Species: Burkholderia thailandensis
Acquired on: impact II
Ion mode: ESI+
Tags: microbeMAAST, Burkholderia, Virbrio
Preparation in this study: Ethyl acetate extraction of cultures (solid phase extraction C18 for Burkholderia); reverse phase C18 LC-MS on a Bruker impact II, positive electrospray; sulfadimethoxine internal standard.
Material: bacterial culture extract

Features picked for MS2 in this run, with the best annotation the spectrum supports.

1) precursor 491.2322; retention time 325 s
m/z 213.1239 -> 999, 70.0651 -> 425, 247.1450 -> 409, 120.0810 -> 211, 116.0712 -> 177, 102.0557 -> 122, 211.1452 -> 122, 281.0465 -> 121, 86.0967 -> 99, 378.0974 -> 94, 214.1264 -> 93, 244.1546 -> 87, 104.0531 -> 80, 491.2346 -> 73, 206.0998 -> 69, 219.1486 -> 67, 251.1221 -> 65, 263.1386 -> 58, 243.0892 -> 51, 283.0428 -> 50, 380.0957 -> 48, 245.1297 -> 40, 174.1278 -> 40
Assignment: Ion C24H35N4O5S+, likely [M+H]+ of C24H34N4O5S; structure open.
Structure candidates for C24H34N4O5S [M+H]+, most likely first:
CSCCC(N)C(=O)NC(Cc1ccccc1)C(=O)N1CCCC1C(=O)N1CCCC1C(=O)O (in silico), p=20%
something else, p=80%
Annotated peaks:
70.0651: C4H8N+
86.0967: C5H12N+
102.0557: C4H8NO2+
104.0531: C4H10NS+
116.0712: C5H10NO2+
120.0810: C8H10N+
174.1278: C12H16N+
206.0998: C12H16NS+
211.1452: C11H19N2O2+
213.1239: C10H17N2O3+
219.1486: C13H19N2O+
243.0892: C12H11N4O2+
244.1546: C12H22NO4+
245.1297: C14H17N2O2+
247.1450: C14H19N2O2+
251.1221: C13H19N2OS+
263.1386: C14H19N2O3+
491.2346: C24H35N4O5S+ precursor

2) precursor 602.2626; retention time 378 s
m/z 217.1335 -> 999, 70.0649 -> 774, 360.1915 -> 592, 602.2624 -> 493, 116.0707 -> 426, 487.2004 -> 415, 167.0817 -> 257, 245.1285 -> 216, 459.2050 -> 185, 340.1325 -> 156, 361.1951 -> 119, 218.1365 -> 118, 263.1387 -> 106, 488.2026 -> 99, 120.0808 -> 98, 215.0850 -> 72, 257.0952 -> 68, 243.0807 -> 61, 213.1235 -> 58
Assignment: Ion C29H40N5O7S+, likely [M+H]+ of C29H39N5O7S; structure open.
Structure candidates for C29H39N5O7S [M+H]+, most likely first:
CSCCC(NC(=O)C1CCC(=O)N1)C(=O)N1CCCC1C(=O)NC(Cc1ccccc1)C(=O)N1CCCC1C(=O)O (in silico), p=17%
something else, p=83%
Annotated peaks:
70.0649: C4H8N+
116.0707: C5H10NO2+
120.0808: C8H10N+
167.0817: C8H11N2O2+
213.1235: C10H17N2O3+
217.1335: C13H17N2O+
245.1285: C14H17N2O2+
263.1387: C14H19N2O3+
340.1325: C15H22N3O4S+
602.2624: C29H40N5O7S+ precursor

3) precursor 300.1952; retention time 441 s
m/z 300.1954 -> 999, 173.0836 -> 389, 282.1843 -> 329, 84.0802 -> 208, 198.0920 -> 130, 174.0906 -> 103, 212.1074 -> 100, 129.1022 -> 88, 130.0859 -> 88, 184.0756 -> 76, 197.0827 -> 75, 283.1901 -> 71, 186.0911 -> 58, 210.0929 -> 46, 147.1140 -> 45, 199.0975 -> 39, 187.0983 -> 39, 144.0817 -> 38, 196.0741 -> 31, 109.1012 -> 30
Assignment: Ion C19H26NO2+, likely [M+H]+ of C19H25NO2; structure open. Likely class: Quinolines and derivatives.
Structure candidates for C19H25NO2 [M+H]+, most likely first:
1-hydroxy-3-methyl-2-[(E)-non-2-enyl]quinolin-4-one, CCCCCCC=CCc1c(C)c(=O)c2ccccc2n1O, p=29%
2-[(E)-1-hydroxynon-2-enyl]-3-methyl-1H-quinolin-4-one, CCCCCCC=CC(O)c1[nH]c2ccccc2c(=O)c1C, p=8%
something else, p=63%
Annotated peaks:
84.0802: C5H10N+
109.1012: C8H13+
130.0859: C6H12NO2+
144.0817: C10H10N+
173.0836: C11H11NO+•
174.0906: C11H12NO+
184.0756: C12H10NO+
186.0911: C12H12NO+
197.0827: C13H11NO+•
198.0920: C13H12NO+
212.1074: C14H14NO+ (C5H12O lost)
282.1843: C19H24NO+ (H2O lost)
300.1954: C19H26NO2+ precursor

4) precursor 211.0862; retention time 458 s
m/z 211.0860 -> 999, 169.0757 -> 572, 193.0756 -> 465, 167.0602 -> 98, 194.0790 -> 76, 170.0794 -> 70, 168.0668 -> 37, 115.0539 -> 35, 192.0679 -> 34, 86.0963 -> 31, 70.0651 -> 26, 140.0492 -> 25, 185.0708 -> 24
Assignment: [M+H]+, C13H10N2O, CC(=O)c1nccc2c1[nH]c1ccccc12, 1-acetyl beta carboline [level 2]. (Alkaloids and derivatives > Harmala alkaloids).
Annotated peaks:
167.0602: C11H7N2+ (C2H4O lost)
169.0757: C11H9N2+ (C2H2O lost)
185.0708: C11H9N2O+ (C2H2 lost)
193.0756: C13H9N2+ (H2O lost)
211.0860: C13H11N2O+ precursor

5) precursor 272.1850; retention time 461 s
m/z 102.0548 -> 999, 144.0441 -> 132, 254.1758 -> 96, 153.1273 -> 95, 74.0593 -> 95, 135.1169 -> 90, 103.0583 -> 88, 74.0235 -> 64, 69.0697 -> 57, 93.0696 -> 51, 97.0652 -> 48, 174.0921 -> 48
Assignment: Putatively 3-hydroxy-C10-homoserine lactone (C14H25NO4, [M+H]+): CCCCCCCC(O)CC(=O)NC1CCOC1=O.
Annotated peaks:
69.0697: C5H9+
74.0235: C2H4NO2+
74.0593: C3H8NO+
93.0696: C7H9+
97.0652: C6H9O+
102.0548: C4H8NO2+
135.1169: C10H15+
153.1273: C10H17O+
254.1758: C14H24NO3+ (H2O lost)

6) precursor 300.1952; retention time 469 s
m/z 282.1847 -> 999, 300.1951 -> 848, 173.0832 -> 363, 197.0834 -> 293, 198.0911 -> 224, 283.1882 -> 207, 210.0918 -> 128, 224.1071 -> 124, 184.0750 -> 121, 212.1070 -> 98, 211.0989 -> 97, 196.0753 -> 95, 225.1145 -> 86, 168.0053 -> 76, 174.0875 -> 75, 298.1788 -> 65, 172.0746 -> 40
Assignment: Ion C19H26NO2+, likely [M+H]+ of C19H25NO2; structure open. Likely class: Quinolines and derivatives.
Structure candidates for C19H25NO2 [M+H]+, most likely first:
1-hydroxy-3-methyl-2-[(E)-non-2-enyl]quinolin-4-one, CCCCCCC=CCc1c(C)c(=O)c2ccccc2n1O, p=30%
2-[(E)-1-hydroxynon-2-enyl]-3-methyl-1H-quinolin-4-one, CCCCCCC=CC(O)c1[nH]c2ccccc2c(=O)c1C, p=12%
something else, p=58%
Annotated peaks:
173.0832: C11H11NO+•
184.0750: C12H10NO+
197.0834: C13H11NO+•
198.0911: C13H12NO+
212.1070: C14H14NO+ (C5H12O lost)
282.1847: C19H24NO+ (H2O lost)
300.1951: C19H26NO2+ precursor

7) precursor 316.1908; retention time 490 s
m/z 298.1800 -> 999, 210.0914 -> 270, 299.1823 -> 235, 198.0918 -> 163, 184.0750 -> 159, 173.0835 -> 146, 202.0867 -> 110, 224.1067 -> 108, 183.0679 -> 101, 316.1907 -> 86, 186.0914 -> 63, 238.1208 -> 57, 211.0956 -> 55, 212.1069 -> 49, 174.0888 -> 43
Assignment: Ion C19H26NO3+, likely [M+H]+ of C19H25NO3; structure open.
Annotated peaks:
173.0835: C11H11NO+•
183.0679: C12H9NO+•
184.0750: C12H10NO+
186.0914: C12H12NO+
198.0918: C13H12NO+
202.0867: C12H12NO2+
212.1069: C14H14NO+
298.1800: C19H24NO2+ (H2O lost)
316.1907: C19H26NO3+ precursor

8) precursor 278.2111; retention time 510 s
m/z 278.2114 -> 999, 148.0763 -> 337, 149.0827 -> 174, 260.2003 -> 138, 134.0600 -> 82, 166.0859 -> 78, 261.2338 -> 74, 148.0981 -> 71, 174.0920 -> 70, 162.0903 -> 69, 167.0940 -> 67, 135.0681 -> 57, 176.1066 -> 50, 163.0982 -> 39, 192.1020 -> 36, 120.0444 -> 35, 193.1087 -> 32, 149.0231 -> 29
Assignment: Ion C17H28NO2+, likely [M+H]+ of C17H27NO2; structure open.
Annotated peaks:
120.0444: C7H6NO+
134.0600: C8H8NO+
135.0681: C8H9NO+•
148.0763: C9H10NO+
149.0827: C9H11NO+•
166.0859: C9H12NO2+
167.0940: C9H13NO2+•
176.1066: C11H14NO+
192.1020: C11H14NO2+ (C6H14 lost)
260.2003: C17H26NO+ (H2O lost)
278.2114: C17H28NO2+ precursor

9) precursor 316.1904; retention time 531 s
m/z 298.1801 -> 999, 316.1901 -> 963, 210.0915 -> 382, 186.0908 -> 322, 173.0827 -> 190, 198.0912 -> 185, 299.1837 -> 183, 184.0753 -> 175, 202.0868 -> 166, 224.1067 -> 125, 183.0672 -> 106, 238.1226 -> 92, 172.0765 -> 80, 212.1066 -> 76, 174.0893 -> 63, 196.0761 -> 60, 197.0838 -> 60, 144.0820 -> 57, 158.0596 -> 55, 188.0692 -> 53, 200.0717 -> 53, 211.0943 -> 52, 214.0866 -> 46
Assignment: Ion C19H26NO3+, likely [M+H]+ of C19H25NO3; structure open.
Annotated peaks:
144.0820: C10H10N+
158.0596: C10H8NO+
172.0765: C11H10NO+
173.0827: C11H11NO+•
183.0672: C12H9NO+•
184.0753: C12H10NO+
186.0908: C12H12NO+
198.0912: C13H12NO+
200.0717: C12H10NO2+
202.0868: C12H12NO2+
212.1066: C14H14NO+
214.0866: C13H12NO2+
238.1226: C16H16NO+ (C3H10O2 lost)
298.1801: C19H24NO2+ (H2O lost)
316.1901: C19H26NO3+ precursor

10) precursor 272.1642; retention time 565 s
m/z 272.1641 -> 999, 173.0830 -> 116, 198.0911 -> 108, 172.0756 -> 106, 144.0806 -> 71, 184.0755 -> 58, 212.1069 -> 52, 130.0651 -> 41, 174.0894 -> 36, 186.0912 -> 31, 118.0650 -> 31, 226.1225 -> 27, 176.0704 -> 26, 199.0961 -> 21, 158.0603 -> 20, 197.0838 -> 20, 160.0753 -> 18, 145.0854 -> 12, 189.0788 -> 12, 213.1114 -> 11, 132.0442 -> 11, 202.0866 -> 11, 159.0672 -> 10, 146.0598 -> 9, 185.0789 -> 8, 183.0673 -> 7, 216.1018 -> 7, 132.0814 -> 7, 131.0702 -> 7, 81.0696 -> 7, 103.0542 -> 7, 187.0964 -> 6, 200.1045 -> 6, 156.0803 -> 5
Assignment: Neutral formula C17H21NO2 ([M+H]+); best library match HMHQ-N-oxide:db, SMILES CCCCC=CCc1c(C)c(O)c2ccccc2[n+]1[O-].
Annotated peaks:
81.0696: C6H9+
103.0542: C8H7+
118.0650: C8H8N+
130.0651: C9H8N+
132.0442: C8H6NO+
132.0814: C9H10N+
144.0806: C10H10N+
146.0598: C9H8NO+
158.0603: C10H8NO+
160.0753: C10H10NO+
172.0756: C11H10NO+
173.0830: C11H11NO+•
176.0704: C10H10NO2+ (C7H12 lost)
184.0755: C12H10NO+ (C5H12O lost)
186.0912: C12H12NO+ (C5H10O lost)
189.0788: C11H11NO2+•
197.0838: C13H11NO+•
198.0911: C13H12NO+ (C4H10O lost)
202.0866: C12H12NO2+ (C5H10 lost)
212.1069: C14H14NO+ (C3H8O lost)
216.1018: C13H14NO2+ (C4H8 lost)
226.1225: C15H16NO+ (C2H6O lost)
272.1641: C17H22NO2+ precursor

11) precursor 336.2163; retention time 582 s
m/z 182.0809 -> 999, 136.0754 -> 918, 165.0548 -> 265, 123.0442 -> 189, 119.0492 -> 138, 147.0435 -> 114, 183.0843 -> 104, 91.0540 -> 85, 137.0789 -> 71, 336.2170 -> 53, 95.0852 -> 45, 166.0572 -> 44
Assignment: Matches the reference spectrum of C10:0 N-Acyl Tyrosine. Formula C19H29NO4, ion [M+H]+, structure CCCCCCCCCC(=O)NC(Cc1ccc(O)cc1)C(=O)O. Compound class: Organic acids and derivatives > Carboxylic acids and derivatives.
Annotated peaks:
91.0540: C7H7+ benzyl/tropylium
95.0852: C7H11+
119.0492: C8H7O+
123.0442: C7H7O2+
136.0754: C8H10NO+ tyrosine immonium
147.0435: C9H7O2+
165.0548: C9H9O3+
182.0809: C9H12NO3+
336.2170: C19H30NO4+ precursor

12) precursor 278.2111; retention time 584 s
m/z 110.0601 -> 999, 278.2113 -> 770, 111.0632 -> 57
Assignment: Ion formula C17H28NO2+; adduct and structure open.
Structure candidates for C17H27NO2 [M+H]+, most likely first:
N-(4-hydroxyphenyl)undecanamide, CCCCCCCCCCC(=O)Nc1ccc(O)cc1, p=15%
something else, p=85%
Annotated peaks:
110.0601: C6H8NO+
278.2113: C17H28NO2+ precursor

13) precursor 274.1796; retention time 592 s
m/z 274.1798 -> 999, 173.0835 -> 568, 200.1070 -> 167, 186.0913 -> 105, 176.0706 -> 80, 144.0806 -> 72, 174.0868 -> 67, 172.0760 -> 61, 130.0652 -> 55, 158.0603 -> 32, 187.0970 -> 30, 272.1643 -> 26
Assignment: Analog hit: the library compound | CCCCCCCCCc1c(C)c(O)c2ccccc2[n+]1[O-] | [M+H]+ | delta -28.0313 | -C2H4. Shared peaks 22, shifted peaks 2. Formula C17H23NO2, [M+H]+.
Annotated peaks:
130.0652: C9H8N+
144.0806: C10H10N+
158.0603: C10H8NO+
172.0760: C11H10NO+
173.0835: C11H11NO+•
176.0706: C10H10NO2+ (C7H14 lost)
186.0913: C12H12NO+ (C5H12O lost)
200.1070: C13H14NO+ (C4H10O lost)
274.1798: C17H24NO2+ precursor

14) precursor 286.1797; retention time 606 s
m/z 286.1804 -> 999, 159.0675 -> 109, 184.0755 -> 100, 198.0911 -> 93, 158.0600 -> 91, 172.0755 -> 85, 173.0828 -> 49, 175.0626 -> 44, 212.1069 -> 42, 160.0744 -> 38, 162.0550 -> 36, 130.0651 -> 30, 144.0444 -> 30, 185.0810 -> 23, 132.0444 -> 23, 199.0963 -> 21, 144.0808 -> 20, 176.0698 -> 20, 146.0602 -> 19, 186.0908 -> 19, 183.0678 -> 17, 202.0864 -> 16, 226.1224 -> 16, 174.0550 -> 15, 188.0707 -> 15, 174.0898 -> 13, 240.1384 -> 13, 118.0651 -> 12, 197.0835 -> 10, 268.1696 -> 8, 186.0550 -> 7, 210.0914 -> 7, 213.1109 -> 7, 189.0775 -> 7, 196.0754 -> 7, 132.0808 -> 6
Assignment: [M+H]+ of C18H23NO2; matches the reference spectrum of CCCCCC=CCc1c(C)c(O)c2ccccc2[n+]1[O-].
Annotated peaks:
118.0651: C8H8N+
130.0651: C9H8N+
132.0444: C8H6NO+
132.0808: C9H10N+
144.0444: C9H6NO+
144.0808: C10H10N+
146.0602: C9H8NO+
158.0600: C10H8NO+
159.0675: C10H9NO+•
162.0550: C9H8NO2+
172.0755: C11H10NO+
173.0828: C11H11NO+•
174.0550: C10H8NO2+
175.0626: C10H9NO2+•
176.0698: C10H10NO2+
183.0678: C12H9NO+•
184.0755: C12H10NO+
186.0550: C11H8NO2+
186.0908: C12H12NO+
188.0707: C11H10NO2+ (C7H14 lost)
198.0911: C13H12NO+ (C5H12O lost)
202.0864: C12H12NO2+ (C6H12 lost)
212.1069: C14H14NO+ (C4H10O lost)
226.1224: C15H16NO+ (C3H8O lost)
240.1384: C16H18NO+ (C2H6O lost)
268.1696: C18H22NO+ (H2O lost)
286.1804: C18H24NO2+ precursor

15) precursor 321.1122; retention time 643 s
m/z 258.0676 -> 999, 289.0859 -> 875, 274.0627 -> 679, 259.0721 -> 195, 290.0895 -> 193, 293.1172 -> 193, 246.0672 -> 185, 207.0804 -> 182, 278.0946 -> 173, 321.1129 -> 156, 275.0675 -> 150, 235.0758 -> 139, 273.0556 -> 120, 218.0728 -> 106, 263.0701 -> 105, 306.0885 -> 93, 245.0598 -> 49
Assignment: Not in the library, but it fragments like Terphenyllin (COc1cc(-c2ccc(O)cc2)c(OC)c(O)c1-c1ccc(O)cc1) offset by -18.0106 = -H2O. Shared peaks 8, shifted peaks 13. That gives C20H17O4+. The link is tentative.
Annotated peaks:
207.0804: C15H11O+
218.0728: C16H10O+•
245.0598: C17H9O2+ (C3H8O2 lost)
246.0672: C17H10O2+•
258.0676: C18H10O2+•
263.0701: C17H11O3+ (C3H6O lost)
274.0627: C18H10O3+•
289.0859: C19H13O3+ (CH4O lost)
321.1129: C20H17O4+ precursor

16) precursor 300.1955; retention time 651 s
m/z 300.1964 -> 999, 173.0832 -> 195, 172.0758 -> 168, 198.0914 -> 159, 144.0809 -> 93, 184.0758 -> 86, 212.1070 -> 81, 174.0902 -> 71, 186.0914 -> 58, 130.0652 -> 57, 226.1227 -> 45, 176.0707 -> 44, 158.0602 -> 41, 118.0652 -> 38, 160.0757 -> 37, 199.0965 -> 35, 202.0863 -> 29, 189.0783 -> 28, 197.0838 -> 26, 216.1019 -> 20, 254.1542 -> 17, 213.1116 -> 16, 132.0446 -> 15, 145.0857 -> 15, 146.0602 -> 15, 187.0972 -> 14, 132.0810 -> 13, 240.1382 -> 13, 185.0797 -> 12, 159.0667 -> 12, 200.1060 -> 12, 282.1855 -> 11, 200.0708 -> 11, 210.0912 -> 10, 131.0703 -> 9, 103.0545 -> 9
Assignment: Level 2: C19H25NO2 | [M+H]+ | C(CC=CCc1c(C)c(O)c2ccccc2[n+]1[O-])CCCC.
Annotated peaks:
103.0545: C8H7+
118.0652: C8H8N+
130.0652: C9H8N+
132.0446: C8H6NO+
132.0810: C9H10N+
144.0809: C10H10N+
146.0602: C9H8NO+
158.0602: C10H8NO+
160.0757: C10H10NO+
172.0758: C11H10NO+
173.0832: C11H11NO+•
176.0707: C10H10NO2+
184.0758: C12H10NO+
186.0914: C12H12NO+
189.0783: C11H11NO2+•
197.0838: C13H11NO+•
198.0914: C13H12NO+
200.0708: C12H10NO2+
200.1060: C13H14NO+
202.0863: C12H12NO2+ (C7H14 lost)
212.1070: C14H14NO+ (C5H12O lost)
216.1019: C13H14NO2+ (C6H12 lost)
226.1227: C15H16NO+ (C4H10O lost)
240.1382: C16H18NO+ (C3H8O lost)
254.1542: C17H20NO+ (C2H6O lost)
282.1855: C19H24NO+ (H2O lost)
300.1964: C19H26NO2+ precursor

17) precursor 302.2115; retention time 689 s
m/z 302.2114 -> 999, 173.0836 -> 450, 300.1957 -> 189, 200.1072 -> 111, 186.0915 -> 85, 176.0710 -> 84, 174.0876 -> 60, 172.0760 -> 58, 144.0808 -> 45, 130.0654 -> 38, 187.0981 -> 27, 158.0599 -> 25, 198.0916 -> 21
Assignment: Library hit: CCCCCCCCCc1c(C)c(O)c2ccccc2[n+]1[O-]; C19H27NO2; [M+H]+.
Annotated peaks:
130.0654: C9H8N+
144.0808: C10H10N+
158.0599: C10H8NO+
172.0760: C11H10NO+
173.0836: C11H11NO+•
176.0710: C10H10NO2+
186.0915: C12H12NO+
200.1072: C13H14NO+
302.2114: C19H28NO2+ precursor

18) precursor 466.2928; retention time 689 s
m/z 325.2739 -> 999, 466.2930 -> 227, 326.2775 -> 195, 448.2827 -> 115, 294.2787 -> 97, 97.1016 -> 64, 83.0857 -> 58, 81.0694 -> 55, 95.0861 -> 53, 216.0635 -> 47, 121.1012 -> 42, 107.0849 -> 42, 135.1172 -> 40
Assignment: [M+H]+ of LPE 17:1, C22H44NO7P (rule-based lipid annotation).
Annotated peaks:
81.0694: C6H9+
83.0857: C6H11+
95.0861: C7H11+
97.1016: C7H13+
107.0849: C8H11+
121.1012: C9H13+
135.1172: C10H15+
216.0635: C5H15NO6P+
294.2787: C19H36NO+
325.2739: C20H37O3+
448.2827: C22H43NO6P+ (H2O lost)
466.2930: C22H45NO7P+ precursor
